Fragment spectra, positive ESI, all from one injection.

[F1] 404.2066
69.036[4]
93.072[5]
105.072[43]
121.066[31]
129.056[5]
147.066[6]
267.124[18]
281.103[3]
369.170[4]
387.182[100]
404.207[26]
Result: Likely formula C22H26O6 ([M+NH4]+, ion C22H30NO6+). Observed at 0.5 min.
Ranked candidates for C22H26O6 [M+NH4]+: 0.47 Cc1ccc(C2OC3COC(c4ccc(C)cc4)OC3C(C(O)CO)O2)cc1; 0.06 Cc1cccc(C2OC3COC(c4cccc(C)c4)OC3C(C(O)CO)O2)c1; 0.05 Cc1ccccc1C1OC2COC(c3ccccc3C)OC2C(C(O)CO)O1; 0.04 Cc1ccc(C2OCC(C3OC(c4ccc(C)cc4)OC3C(O)CO)O2)cc1; 0.38 other
Assigned peaks: 121.066 C8H9O+; 129.056 C6H9O3+; 147.066 C6H11O4+; 267.124 C14H19O5+; 387.182 C22H27O6+; 404.207 C22H30NO6+ precursor

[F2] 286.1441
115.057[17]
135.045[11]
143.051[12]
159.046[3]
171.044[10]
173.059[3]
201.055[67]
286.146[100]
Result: C17H19NO3, seen as [M+H]+. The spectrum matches Piperine, O=C(C=CC=Cc1ccc2c(c1)OCO2)N1CCCCC1 (MSI level 2). Observed at 0.6 min.
Assigned peaks: 135.045 C8H7O2+; 171.044 C11H7O2+; 201.055 C12H9O3+ (piece *C(=O)C=CC=Cc1ccc2c(c1)OCO2); 286.146 C17H20NO3+ precursor

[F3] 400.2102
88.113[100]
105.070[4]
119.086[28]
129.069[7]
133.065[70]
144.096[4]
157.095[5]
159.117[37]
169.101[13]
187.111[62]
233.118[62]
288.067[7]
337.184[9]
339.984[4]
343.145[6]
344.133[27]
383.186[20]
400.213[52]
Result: The ion is C23H30NO5+. Observed at 1.0 min.
Assigned peaks: 119.086 C9H11+; 133.065 C9H9O+; 159.117 C12H15+; 169.101 C13H13+; 187.111 C13H15O+; 233.118 C14H17O3+; 383.186 C23H27O5+; 400.213 C23H30NO5+ precursor

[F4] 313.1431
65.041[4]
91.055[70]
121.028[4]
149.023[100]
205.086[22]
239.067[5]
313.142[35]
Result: The ion is C19H21O4+. Observed at 1.0 min.
Assigned peaks: 91.055 C7H7+; 121.028 C7H5O2+; 149.023 C8H5O3+; 205.086 C12H13O3+; 313.142 C19H21O4+ precursor

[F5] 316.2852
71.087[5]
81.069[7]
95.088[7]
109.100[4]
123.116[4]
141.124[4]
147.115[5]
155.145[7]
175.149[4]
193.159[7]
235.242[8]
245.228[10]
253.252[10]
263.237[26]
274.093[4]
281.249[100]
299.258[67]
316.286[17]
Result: The ion is C18H38NO3+. Likely class: Fatty Acyls. Observed at 1.1 min.
Assigned peaks: 81.069 C6H9+; 123.116 C9H15+; 155.145 C10H19O+; 235.242 C17H31+; 245.228 C18H29+; 253.252 C17H33O+; 263.237 C18H31O+; 281.249 C18H33O2+; 299.258 C18H35O3+; 316.286 C18H38NO3+ precursor

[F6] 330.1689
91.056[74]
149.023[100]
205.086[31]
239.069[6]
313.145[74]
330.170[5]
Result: Benzyl butyl phthalate, CCCCOC(=O)c1ccccc1C(=O)OCc1ccccc1 or a close isomer (C19H20O4, [M+NH4]+). Likely class: Benzene and substituted derivatives. Observed at 1.1 min.
Ranked candidates for C19H20O4 [M+NH4]+: 0.99 Benzyl butyl phthalate, CCCCOC(=O)c1ccccc1C(=O)OCc1ccccc1; 0.01 other
Assigned peaks: 91.056 C7H7+; 149.023 C8H5O3+; 205.086 C12H13O3+; 313.145 C19H21O4+; 330.170 C19H24NO4+ precursor

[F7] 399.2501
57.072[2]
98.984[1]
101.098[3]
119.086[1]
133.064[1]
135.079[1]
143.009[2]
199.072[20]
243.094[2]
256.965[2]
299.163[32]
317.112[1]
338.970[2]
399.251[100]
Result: [M+H]+ of Tri(butoxyethyl)phosphate (C18H39O7P); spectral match. CCCCOCCOP(=O)(OCCOCCCC)OCCOCCCC Could also be CCCCOC(C)OP(=O)(OC(C)OCCCC)OC(C)OCCCC. (Organic phosphoric acids and derivatives). Observed at 1.1 min.
Assigned peaks: 98.984 H4O4P+; 199.072 C6H16O5P+; 299.163 C12H28O6P+; 399.251 C18H40O7P+ precursor

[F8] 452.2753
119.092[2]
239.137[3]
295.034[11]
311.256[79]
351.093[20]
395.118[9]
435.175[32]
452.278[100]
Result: LPE 16:1, C21H42NO7P, [M+H]+; lysophosphatidylethanolamine by its class-specific fragments. Observed at 1.2 min.

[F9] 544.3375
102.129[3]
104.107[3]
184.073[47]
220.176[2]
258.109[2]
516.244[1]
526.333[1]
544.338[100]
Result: LPC 20:4, C28H50NO7P, [M+H]+; lysophosphatidylcholine by its class-specific fragments. Observed at 1.3 min.
Assigned peaks: 102.129 C6H16N+; 104.107 C5H14NO+; 184.073 C5H15NO4P+; 544.338 C28H51NO7P+ precursor

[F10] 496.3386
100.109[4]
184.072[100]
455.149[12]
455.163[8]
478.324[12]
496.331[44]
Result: The ion is C24H51NO7P+. Likely class: Glycerophospholipids. Observed at 1.4 min.
Assigned peaks: 184.072 C9H12O4+•

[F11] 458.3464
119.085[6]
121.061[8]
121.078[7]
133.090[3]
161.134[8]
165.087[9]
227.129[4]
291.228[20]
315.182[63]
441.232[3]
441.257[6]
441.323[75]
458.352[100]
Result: Likely formula C25H44O6 ([M+NH4]+, ion C25H48NO6+). Likely class: Benzene and substituted derivatives. Observed at 1.5 min.
Ranked candidates for C25H44O6 [M+NH4]+: 0.50 CCCCCCC(C)(C)c1ccc(OCCOCCOCCOCCOCCO)cc1; 0.06 CCCCCCCCCc1ccc(OCCOCCOCCOCCOCCO)cc1; 0.04 CCC(C)CCC(CC)c1ccc(OCCOCCOCCOCCOCCO)cc1; 0.04 CCCCCC(C)(CC)c1ccc(OCCOCCOCCOCCOCCO)cc1; 0.36 other
Assigned peaks: 119.085 C9H11+; 227.129 C12H19O4+; 315.182 C16H27O6+; 441.323 C25H45O6+; 458.352 C25H48NO6+ precursor

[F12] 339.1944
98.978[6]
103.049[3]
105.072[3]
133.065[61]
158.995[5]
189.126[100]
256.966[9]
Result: The ion is C22H27O3+. Observed at 1.5 min.
Assigned peaks: 133.065 C9H9O+; 189.126 C13H17O+

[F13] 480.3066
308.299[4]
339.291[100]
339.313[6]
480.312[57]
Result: The ion is C23H47NO7P+. Observed at 1.6 min.
Assigned peaks: 339.291 C21H39O3+; 480.312 C23H47NO7P+ precursor

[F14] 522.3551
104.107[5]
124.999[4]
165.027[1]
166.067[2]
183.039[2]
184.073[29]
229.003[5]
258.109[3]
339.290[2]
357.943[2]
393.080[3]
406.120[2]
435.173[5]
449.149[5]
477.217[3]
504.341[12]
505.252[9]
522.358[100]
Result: lysophosphatidylcholine; LPC 18:1; C26H52NO7P; [M+H]+. Observed at 1.7 min.
Assigned peaks: 104.107 C5H14NO+; 124.999 C2H6O4P+; 166.067 C12H8N+; 184.073 C5H15NO4P+; 258.109 C8H21NO6P+; 339.290 C21H39O3+; 522.358 C26H53NO7P+ precursor

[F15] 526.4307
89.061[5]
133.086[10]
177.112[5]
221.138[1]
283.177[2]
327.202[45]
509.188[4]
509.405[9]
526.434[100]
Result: Likely formula C27H56O8 ([M+NH4]+, ion C27H60NO8+). Likely class: Organooxygen compounds. Observed at 1.9 min.
Assigned peaks: 327.202 C14H31O8+; 509.405 C27H57O8+; 526.434 C27H60NO8+ precursor

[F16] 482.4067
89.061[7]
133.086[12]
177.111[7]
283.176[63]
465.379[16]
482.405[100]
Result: Likely formula C25H52O7 ([M+NH4]+, ion C25H56NO7+). Likely class: Organooxygen compounds. Observed at 1.9 min.
Ranked candidates for C25H52O7 [M+NH4]+: 0.22 CCCCCCCCCCCCCOCCOCCOCCOCCOCCOCCO; 0.10 CCCCCCCCCCCC(C)OCCOCCOCCOCCOCCOCCO (in silico); 0.68 other
Assigned peaks: 283.176 C12H27O7+; 465.379 C25H53O7+; 482.405 C25H56NO7+ precursor

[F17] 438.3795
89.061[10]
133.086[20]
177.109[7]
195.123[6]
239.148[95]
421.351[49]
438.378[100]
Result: Likely formula C23H48O6 ([M+NH4]+, ion C23H52NO6+). Likely class: Organooxygen compounds. Observed at 2.1 min.
Ranked candidates for C23H48O6 [M+NH4]+: 0.20 2-[2-[2-[2-(2-tridecoxyethoxy)ethoxy]ethoxy]ethoxy]ethanol, CCCCCCCCCCCCCOCCOCCOCCOCCOCCO; 0.08 CCCCCCCCCCCC(C)OCCOCCOCCOCCOCCO (in silico); 0.03 CC(C)CC(C)CCCC(C)CCOCCOCCOCCOCCOCCO; 0.69 other
Assigned peaks: 195.123 C8H19O5+; 239.148 C10H23O6+; 421.351 C23H49O6+; 438.378 C23H52NO6+ precursor

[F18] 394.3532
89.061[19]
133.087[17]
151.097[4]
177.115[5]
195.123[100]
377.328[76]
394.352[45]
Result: Likely formula C21H44O5 ([M+NH4]+, ion C21H48NO5+). Likely class: Organooxygen compounds. Observed at 2.1 min.
Ranked candidates for C21H44O5 [M+NH4]+: 0.26 2-[2-[2-(2-tridecoxyethoxy)ethoxy]ethoxy]ethanol, CCCCCCCCCCCCCOCCOCCOCCOCCO; 0.03 2-[2-[2-[2-(11-methyldodecoxy)ethoxy]ethoxy]ethoxy]ethanol, CC(C)CCCCCCCCCCOCCOCCOCCOCCO; 0.71 other
Assigned peaks: 195.123 C8H19O5+; 377.328 C21H45O5+; 394.352 C21H48NO5+ precursor

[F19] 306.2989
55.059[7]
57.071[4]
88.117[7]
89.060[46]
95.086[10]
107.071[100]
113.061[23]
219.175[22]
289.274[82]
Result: Likely formula C17H36O3 ([M+NH4]+, ion C17H40NO3+). Likely class: Organooxygen compounds. Observed at 2.3 min.
Ranked candidates for C17H36O3 [M+NH4]+: 0.44 2-(2-tridecoxyethoxy)ethanol, CCCCCCCCCCCCCOCCOCCO; 0.03 2-[2-(11-methyldodecoxy)ethoxy]ethanol, CC(C)CCCCCCCCCCOCCOCCO; 0.53 other
Assigned peaks: 95.086 C7H11+; 107.071 C4H11O3+; 289.274 C17H37O3+

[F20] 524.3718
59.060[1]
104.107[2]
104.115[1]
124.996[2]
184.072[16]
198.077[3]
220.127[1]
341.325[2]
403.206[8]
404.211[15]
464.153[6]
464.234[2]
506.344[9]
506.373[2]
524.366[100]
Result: Fragments are those of a lysophosphatidylcholine. Mass fits LPC 18:0, C26H54NO7P, as [M+H]+. Observed at 2.4 min.
Assigned peaks: 104.107 C5H14NO+; 184.072 C5H15NO4P+; 198.077 C9H12NO4+

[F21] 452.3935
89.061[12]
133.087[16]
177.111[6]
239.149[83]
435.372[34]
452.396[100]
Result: Likely formula C24H50O6 ([M+NH4]+, ion C24H54NO6+). Likely class: Organooxygen compounds. Observed at 2.5 min.
Ranked candidates for C24H50O6 [M+NH4]+: 0.43 CCCCCCCCCCCCCCOCCOCCOCCOCCOCCO; 0.05 CCCCCCCCCCCCC(C)OCCOCCOCCOCCOCCO (in silico); 0.52 other
Assigned peaks: 239.149 C10H23O6+; 435.372 C24H51O6+; 452.396 C24H54NO6+ precursor

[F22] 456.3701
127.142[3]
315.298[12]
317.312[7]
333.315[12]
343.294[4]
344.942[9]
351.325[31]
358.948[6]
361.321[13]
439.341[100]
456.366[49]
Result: Likely formula C26H46O5 ([M+NH4]+, ion C26H50NO5+). Observed at 4.0 min.
Ranked candidates for C26H46O5 [M+NH4]+: 0.46 CCCCCCCCCCCCCCCCCC=C1CC(CO)(COC(C)=O)OC1=O; 0.54 other
Assigned peaks: 333.315 C23H41O+; 351.325 C23H43O2+; 439.341 C26H47O5+; 456.366 C26H50NO5+ precursor

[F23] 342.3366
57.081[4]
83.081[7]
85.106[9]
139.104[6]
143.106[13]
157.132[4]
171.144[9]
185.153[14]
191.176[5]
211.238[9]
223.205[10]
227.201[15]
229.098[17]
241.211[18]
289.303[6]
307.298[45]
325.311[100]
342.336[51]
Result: The ion is C21H44NO2+. Observed at 4.0 min.
Assigned peaks: 143.106 C8H15O2+; 227.201 C14H27O2+; 307.298 C21H39O+; 325.311 C21H41O2+; 342.336 C21H44NO2+ precursor

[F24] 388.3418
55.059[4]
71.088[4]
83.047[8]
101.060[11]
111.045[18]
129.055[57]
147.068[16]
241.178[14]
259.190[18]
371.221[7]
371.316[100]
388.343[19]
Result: The ion is C22H46NO4+. Likely class: Fatty Acyls. Observed at 4.2 min.
Assigned peaks: 101.060 C5H9O2+; 111.045 C6H7O2+; 129.055 C6H9O3+; 259.190 C14H27O4+; 371.316 C22H43O4+; 388.343 C22H46NO4+ precursor

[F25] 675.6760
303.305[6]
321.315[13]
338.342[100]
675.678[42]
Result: The ion is C44H87N2O2+. Likely class: Fatty Acyls. Observed at 4.4 min.
Assigned peaks: 303.305 C22H39+; 321.315 C22H41O+; 338.342 C22H44NO+; 675.678 C44H87N2O2+ precursor

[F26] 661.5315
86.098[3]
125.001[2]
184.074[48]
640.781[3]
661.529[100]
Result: Likely formula C36H73N2O6P ([M+H]+, ion C36H74N2O6P+). Likely class: Sphingolipids. Observed at 4.6 min.
Assigned peaks: 125.001 C2H6O4P+; 184.074 C5H15NO4P+; 661.529 C36H74N2O6P+ precursor

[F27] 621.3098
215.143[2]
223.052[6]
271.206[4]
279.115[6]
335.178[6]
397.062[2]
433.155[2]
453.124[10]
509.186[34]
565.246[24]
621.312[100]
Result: Likely formula C33H50O7P2 ([M+H]+, ion C33H51O7P2+). Likely class: Benzene and substituted derivatives. Observed at 4.8 min.
Ranked candidates for C33H50O7P2 [M+H]+: 0.30 CC(C)(C)c1ccc(OP2OCC3(CO2)COP(=O)(Oc2ccc(C(C)(C)C)cc2C(C)(C)C)OC3)c(C(C)(C)C)c1; 0.04 CC(C)(C)c1ccc(OP2(=O)OCC3(CO2)COP(=O)(c2ccc(C(C)(C)C)cc2C(C)(C)C)OC3)c(C(C)(C)C)c1 (in silico); 0.66 other
Assigned peaks: 215.143 C15H19O+; 223.052 C11H12O3P+; 271.206 C19H27O+; 279.115 C15H20O3P+; 397.062 C17H19O7P2+; 433.155 C19H31O7P2+; 453.124 C21H27O7P2+; 509.186 C25H35O7P2+; 565.246 C29H43O7P2+; 621.312 C33H51O7P2+ precursor

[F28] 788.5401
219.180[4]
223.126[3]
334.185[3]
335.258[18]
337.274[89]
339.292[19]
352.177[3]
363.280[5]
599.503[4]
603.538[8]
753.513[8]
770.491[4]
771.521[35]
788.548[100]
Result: Likely formula C42H75O10P ([M+NH4]+, ion C42H79NO10P+). Observed at 4.9 min.
Assigned peaks: 335.258 C21H35O3+; 337.274 C21H37O3+; 339.292 C21H39O3+; 599.503 C39H67O4+; 603.538 C39H71O4+; 753.513 C42H74O9P+; 771.521 C42H76O10P+; 788.548 C42H79NO10P+ precursor

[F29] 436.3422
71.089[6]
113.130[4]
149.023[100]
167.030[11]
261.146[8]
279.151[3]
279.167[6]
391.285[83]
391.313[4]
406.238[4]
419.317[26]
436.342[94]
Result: Likely formula C26H42O4 ([M+NH4]+, ion C26H46NO4+). Observed at 5.0 min.
Assigned peaks: 149.023 C8H5O3+; 391.285 C24H39O4+; 419.317 C26H43O4+; 436.342 C26H46NO4+ precursor

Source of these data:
Run type: pooled QC
Method: positive ion mode
Data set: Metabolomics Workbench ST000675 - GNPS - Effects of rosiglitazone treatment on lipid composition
